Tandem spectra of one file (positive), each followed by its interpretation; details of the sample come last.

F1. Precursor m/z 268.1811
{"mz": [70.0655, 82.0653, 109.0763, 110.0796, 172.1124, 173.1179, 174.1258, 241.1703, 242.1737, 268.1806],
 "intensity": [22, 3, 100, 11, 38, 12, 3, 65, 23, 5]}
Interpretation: Composition C17H22N3+; not identified further. tR 163 s.

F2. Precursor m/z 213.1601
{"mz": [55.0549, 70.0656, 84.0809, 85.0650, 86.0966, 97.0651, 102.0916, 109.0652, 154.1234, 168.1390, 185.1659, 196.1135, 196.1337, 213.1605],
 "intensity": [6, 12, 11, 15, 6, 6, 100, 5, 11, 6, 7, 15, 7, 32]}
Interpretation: Composition C11H21N2O2+; not identified further. tR 166 s.

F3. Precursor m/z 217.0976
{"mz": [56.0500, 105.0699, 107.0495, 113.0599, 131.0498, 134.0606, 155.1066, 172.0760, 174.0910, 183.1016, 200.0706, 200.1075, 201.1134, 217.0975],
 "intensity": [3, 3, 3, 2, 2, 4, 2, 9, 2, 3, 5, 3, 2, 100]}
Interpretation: Likely formula C12H12N2O2 ([M+H]+, ion C12H13N2O2+). tR 169 s.

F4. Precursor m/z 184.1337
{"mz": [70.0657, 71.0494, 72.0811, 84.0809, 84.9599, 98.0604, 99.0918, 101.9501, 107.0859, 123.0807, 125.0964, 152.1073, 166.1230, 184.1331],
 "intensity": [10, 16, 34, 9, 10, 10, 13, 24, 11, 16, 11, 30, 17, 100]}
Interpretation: Composition C10H18NO2+; not identified further. tR 172 s.

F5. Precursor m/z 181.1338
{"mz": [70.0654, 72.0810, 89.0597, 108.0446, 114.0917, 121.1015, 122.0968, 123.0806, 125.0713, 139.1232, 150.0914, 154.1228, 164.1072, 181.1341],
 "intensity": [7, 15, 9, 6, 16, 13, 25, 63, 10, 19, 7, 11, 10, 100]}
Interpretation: Composition C10H17N2O+; not identified further. tR 172 s.

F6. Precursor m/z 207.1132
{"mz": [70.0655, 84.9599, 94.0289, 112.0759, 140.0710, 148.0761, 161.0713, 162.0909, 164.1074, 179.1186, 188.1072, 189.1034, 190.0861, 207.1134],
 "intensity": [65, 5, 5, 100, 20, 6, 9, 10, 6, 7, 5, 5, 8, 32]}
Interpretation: Composition C11H15N2O2+; not identified further. tR 174 s.

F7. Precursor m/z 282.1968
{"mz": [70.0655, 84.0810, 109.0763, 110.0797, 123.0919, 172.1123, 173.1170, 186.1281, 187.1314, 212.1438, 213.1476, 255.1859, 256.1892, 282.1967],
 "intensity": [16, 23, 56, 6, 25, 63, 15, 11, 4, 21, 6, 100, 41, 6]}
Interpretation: Composition C18H24N3+; not identified further. tR 175 s.

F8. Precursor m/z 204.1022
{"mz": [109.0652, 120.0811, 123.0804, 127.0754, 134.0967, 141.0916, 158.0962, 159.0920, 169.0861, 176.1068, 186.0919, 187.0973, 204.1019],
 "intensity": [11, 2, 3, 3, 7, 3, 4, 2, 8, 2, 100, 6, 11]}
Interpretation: Likely formula C12H13NO2 ([M+H]+, ion C12H14NO2+). tR 177 s.
Chance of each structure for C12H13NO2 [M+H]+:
  3-[(phenylamino)methylidene]pentane-2,4-dione, CC(=O)C(=CNc1ccccc1)C(C)=O: 0.25
  not listed: 0.75

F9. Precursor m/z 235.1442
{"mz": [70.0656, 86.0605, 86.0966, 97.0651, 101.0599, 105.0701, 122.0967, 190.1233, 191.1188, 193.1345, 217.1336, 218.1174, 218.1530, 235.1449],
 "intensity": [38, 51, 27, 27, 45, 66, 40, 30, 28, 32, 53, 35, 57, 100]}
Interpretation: Likely formula C13H18N2O2 ([M+H]+, ion C13H19N2O2+). tR 178 s.

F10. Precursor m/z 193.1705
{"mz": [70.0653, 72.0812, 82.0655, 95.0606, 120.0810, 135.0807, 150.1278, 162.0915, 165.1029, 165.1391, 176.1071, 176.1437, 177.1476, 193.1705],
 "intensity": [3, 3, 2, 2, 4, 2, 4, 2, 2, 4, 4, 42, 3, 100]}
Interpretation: Likely formula C12H20N2 ([M+H]+, ion C12H21N2+). tR 182 s.

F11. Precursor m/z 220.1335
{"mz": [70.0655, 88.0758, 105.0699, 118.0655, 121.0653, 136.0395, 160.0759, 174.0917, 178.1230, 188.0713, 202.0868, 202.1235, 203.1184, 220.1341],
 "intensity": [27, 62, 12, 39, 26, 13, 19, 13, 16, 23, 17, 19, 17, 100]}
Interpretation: Composition C13H18NO2+; not identified further. tR 184 s.

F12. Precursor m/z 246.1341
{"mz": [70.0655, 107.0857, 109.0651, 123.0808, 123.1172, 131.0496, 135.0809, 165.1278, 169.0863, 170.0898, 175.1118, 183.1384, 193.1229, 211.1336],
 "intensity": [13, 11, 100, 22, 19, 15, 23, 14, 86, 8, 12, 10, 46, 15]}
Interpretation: Likely formula C11H16O5 ([M+NH4]+, ion C11H20NO5+). tR 184 s.

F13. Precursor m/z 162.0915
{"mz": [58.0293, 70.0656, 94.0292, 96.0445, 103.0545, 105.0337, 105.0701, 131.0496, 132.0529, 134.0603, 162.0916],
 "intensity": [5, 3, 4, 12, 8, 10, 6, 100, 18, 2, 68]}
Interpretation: Composition C10H12NO+; not identified further. tR 185 s.

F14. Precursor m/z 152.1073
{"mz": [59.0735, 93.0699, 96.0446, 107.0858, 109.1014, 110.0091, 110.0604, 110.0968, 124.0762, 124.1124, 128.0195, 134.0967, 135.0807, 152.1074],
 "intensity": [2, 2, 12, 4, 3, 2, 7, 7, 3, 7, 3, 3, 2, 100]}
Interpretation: Composition C9H14NO+; not identified further. tR 186 s.

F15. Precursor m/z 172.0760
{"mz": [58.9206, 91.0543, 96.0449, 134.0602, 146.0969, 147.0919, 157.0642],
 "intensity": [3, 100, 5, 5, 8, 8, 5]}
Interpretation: Composition C11H10NO+; not identified further. tR 187 s.

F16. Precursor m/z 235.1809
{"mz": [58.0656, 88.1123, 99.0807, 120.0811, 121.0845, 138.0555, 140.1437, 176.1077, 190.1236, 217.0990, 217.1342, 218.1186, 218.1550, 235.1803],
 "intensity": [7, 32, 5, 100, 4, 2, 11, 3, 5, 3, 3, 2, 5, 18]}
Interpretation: Likely formula C14H22N2O ([M+H]+, ion C14H23N2O+). tR 188 s.

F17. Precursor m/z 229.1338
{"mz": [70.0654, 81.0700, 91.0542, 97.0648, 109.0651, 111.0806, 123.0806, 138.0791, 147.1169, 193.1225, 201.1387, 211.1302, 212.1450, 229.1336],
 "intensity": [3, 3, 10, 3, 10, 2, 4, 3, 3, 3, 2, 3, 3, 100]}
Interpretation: Likely formula C14H16N2O ([M+H]+, ion C14H17N2O+). tR 189 s.

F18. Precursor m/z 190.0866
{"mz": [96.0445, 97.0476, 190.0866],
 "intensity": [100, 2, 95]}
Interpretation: Composition C11H12NO2+; not identified further. tR 195 s.

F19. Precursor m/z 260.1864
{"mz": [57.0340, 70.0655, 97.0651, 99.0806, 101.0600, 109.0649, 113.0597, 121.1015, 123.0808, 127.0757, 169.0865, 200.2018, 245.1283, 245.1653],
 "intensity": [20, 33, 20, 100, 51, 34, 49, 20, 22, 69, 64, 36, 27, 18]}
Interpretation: Composition C13H26NO4+; not identified further. tR 195 s.

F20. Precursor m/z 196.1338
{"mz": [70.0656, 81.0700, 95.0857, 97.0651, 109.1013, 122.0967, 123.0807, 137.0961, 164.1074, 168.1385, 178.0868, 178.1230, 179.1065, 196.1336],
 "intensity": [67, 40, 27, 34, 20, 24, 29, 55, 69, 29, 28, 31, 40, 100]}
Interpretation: Composition C11H18NO2+; not identified further. tR 195 s.

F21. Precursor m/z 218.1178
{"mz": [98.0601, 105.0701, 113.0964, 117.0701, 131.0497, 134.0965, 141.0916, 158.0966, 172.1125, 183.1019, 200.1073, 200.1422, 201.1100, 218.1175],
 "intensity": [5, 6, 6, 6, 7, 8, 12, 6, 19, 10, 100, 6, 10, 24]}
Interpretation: Likely formula C13H15NO2 ([M+H]+, ion C13H16NO2+). tR 196 s.

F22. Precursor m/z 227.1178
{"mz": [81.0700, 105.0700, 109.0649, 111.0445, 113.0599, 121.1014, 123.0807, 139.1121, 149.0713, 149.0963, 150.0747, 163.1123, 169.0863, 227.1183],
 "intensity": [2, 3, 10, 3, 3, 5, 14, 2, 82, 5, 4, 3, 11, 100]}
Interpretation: Composition C14H15N2O+; not identified further. tR 200 s.

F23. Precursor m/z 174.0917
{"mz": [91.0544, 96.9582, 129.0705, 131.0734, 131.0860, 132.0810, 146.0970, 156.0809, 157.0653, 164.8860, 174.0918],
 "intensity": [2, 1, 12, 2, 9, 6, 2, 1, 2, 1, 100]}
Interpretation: Composition C11H12NO+; not identified further. tR 201 s.

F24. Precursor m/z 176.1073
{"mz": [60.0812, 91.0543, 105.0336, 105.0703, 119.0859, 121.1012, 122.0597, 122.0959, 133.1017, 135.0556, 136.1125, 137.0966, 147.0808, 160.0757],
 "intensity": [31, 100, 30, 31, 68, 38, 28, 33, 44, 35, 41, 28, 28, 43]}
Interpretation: Composition C11H14NO+; not identified further. tR 203 s.

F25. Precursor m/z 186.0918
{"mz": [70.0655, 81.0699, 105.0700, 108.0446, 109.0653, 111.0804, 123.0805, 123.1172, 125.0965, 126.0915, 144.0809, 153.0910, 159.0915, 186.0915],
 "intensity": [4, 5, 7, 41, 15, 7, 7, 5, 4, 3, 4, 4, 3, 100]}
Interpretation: Likely formula C12H11NO ([M+H]+, ion C12H12NO+). tR 204 s.

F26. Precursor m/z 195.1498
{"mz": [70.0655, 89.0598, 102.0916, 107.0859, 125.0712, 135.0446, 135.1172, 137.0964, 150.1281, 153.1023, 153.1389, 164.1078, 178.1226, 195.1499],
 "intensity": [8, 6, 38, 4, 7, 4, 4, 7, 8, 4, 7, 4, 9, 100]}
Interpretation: Composition C11H19N2O+; not identified further. tR 204 s.

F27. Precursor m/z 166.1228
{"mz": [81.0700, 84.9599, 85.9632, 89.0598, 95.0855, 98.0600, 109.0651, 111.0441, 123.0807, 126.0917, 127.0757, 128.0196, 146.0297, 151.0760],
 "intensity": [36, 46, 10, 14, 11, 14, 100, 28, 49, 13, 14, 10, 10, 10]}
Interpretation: Composition C10H16NO+; not identified further. tR 205 s.

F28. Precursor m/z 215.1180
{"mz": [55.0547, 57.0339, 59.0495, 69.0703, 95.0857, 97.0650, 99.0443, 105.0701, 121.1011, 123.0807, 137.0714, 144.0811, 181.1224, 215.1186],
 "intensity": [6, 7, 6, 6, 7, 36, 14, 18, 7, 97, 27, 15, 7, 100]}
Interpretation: Composition C13H15N2O+; not identified further. tR 206 s.

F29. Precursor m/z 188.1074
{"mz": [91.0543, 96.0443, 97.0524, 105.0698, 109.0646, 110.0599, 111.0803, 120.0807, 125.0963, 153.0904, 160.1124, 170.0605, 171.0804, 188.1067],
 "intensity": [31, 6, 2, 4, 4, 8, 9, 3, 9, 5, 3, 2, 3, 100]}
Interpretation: Composition C12H14NO+; not identified further. tR 208 s.

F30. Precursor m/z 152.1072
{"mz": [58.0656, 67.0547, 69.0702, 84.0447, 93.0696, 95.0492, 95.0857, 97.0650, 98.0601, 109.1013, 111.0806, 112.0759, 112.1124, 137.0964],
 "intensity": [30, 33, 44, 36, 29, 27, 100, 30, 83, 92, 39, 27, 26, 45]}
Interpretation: Composition C9H14NO+; not identified further. tR 212 s.

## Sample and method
Source: Homo sapiens
Instrument: Q Exactive
Preparation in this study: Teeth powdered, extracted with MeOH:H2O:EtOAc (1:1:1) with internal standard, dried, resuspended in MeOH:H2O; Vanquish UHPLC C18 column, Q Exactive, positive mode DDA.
This injection: method: C18 LC-MS/MS positive mode DDA, Q Exactive; material: tooth crown (enamel and dentin); treatment: hydrogen peroxide bleaching
Dataset: phase 3 300 human teeth samples
MassIVE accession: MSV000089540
